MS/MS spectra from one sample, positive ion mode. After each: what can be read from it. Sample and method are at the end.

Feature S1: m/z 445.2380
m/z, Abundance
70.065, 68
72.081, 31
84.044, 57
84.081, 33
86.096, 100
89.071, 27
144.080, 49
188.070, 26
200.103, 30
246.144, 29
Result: C18H33N6O7+; most likely C18H32N6O7 as [M+H]+. No structure assigned. It comes off at 0.9 min.
Fragment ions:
- 246.144 = C10H20N3O4+
- 200.103 = C8H14N3O3+
- 188.070 = C11H10NO2+
- 144.080 = C10H10N+
- 89.071 = C3H9N2O+
- 86.096 = C5H12N+
- 84.081 = C5H10N+
- 84.044 = C4H6NO+
- 72.081 = C4H10N+
- 70.065 = C4H8N+

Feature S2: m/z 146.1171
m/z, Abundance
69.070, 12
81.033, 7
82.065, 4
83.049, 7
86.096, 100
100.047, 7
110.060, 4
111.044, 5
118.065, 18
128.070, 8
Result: Ion formula C7H16NO2+; adduct and structure open. Possibly formed in the source. It comes off at 0.9 min.
Fragment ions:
- 86.096 = C5H12N+ loss of C2H4O2
- 83.049 = C5H7O+ loss of C2H9NO
- 82.065 = C5H8N+ loss of C2H8O2
- 69.070 = C5H9+ loss of C2H7NO2

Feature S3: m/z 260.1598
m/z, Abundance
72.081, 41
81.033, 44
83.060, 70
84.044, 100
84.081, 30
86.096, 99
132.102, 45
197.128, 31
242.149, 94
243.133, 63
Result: C11H22N3O4+; most likely C11H21N3O4 as [M+H]+. No structure assigned. It comes off at 0.9 min.
Fragment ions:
- 243.133 = C11H19N2O4+ loss of NH3
- 242.149 = C11H20N3O3+ loss of H2O
- 197.128 = C10H17N2O2+ loss of CH5NO2
- 132.102 = C6H14NO2+
- 86.096 = C5H12N+
- 84.081 = C5H10N+
- 84.044 = C4H6NO+
- 83.060 = C4H7N2+
- 81.033 = C5H5O+
- 72.081 = C4H10N+
Structure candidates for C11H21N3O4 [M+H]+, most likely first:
- Gln-Ile, CCC(C)C(NC(=O)C(N)CCC(N)=O)C(=O)O, p=13%
- Gln-Leu, CC(C)CC(NC(=O)C(N)CCC(N)=O)C(=O)O, p=4%
- none of these, p=83%

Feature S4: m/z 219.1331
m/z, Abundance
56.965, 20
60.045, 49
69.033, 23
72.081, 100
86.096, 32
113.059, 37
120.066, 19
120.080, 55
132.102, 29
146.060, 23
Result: C9H19N2O4+; most likely C9H18N2O4 as [M+H]+. No structure assigned. Likely class: Carboxylic acids and derivatives. It comes off at 1.0 min.
Fragment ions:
- 132.102 = C6H14NO2+ loss of C3H5NO2
- 120.080 = C8H10N+ loss of CH9NO4
- 120.066 = C4H10NO3+ loss of C5H9NO
- 113.059 = C6H9O2+
- 86.096 = C5H12N+
- 72.081 = C4H10N+
- 69.033 = C4H5O+
- 60.045 = C2H6NO+
Structure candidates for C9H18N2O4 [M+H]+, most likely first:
- Serylleucine, CC(C)CC(NC(=O)C(N)CO)C(=O)O, p=7%
- valylthreonine, CC(C)C(N)C(=O)NC(C(=O)O)C(C)O, p=4%
- none of these, p=89%

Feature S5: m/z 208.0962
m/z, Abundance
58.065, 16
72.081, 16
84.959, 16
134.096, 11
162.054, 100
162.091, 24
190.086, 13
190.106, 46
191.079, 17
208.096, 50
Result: Ion formula C11H14NO3+; adduct and structure open. It comes off at 0.9 min.
Fragment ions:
- 208.096 = precursor
- 190.086 = C11H12NO2+ loss of H2O
- 162.091 = C10H12NO+ loss of CH2O2
- 162.054 = C9H8NO2+ loss of C2H6O
- 134.096 = C9H12N+ loss of C2H2O3
- 72.081 = C4H10N+
- 58.065 = C3H8N+
Structure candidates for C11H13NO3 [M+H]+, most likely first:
- N-acetylphenylalanine, CC(=O)NC(Cc1ccccc1)C(=O)O, p=41%
- none of these, p=59%

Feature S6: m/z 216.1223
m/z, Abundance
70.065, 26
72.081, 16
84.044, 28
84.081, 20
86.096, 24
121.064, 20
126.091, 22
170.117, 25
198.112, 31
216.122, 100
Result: C10H18NO4+; most likely C10H17NO4 as [M+H]+. No structure assigned. It comes off at 0.9 min.
Fragment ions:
- 216.122 = precursor
- 198.112 = C10H16NO3+ loss of H2O
- 170.117 = C9H16NO2+ loss of CH2O2
- 126.091 = C7H12NO+ loss of C3H6O3
- 121.064 = C8H9O+ loss of C2H9NO3
- 86.096 = C5H12N+
- 84.081 = C5H10N+
- 84.044 = C4H6NO+
- 72.081 = C4H10N+
- 70.065 = C4H8N+

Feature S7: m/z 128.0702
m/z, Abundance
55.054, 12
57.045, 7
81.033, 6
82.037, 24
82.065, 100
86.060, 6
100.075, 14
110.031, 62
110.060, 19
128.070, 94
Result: Ion formula C6H10NO2+; adduct and structure open. It comes off at 0.9 min.
Fragment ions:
- 128.070 = precursor
- 110.060 = C6H8NO+ loss of H2O
- 100.075 = C5H10NO+ loss of CO
- 86.060 = C4H8NO+ loss of C2H2O
- 82.065 = C5H8N+ loss of CH2O2
- 81.033 = C5H5O+ loss of CH5NO
- 55.054 = C4H7+ loss of C2H3NO2

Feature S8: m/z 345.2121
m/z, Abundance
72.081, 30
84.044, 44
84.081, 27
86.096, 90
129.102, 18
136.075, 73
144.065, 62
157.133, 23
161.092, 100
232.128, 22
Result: C15H29N4O5+; most likely C15H28N4O5 as [M+H]+. No structure assigned. It comes off at 1.0 min.
Fragment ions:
- 232.128 = C9H18N3O4+
- 161.092 = C6H13N2O3+
- 157.133 = C8H17N2O+
- 144.065 = C6H10NO3+
- 136.075 = C8H10NO+
- 129.102 = C6H13N2O+
- 86.096 = C5H12N+
- 84.081 = C5H10N+
- 84.044 = C4H6NO+
- 72.081 = C4H10N+

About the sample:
Sample origin: Mus musculus
Instrument: Q Exactive
Preparation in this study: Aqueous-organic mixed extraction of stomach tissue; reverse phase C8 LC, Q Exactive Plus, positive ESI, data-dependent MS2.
Material: stomach tissue
Method: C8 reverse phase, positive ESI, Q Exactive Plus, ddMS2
Data set: Mice GIMap Stomach Positive
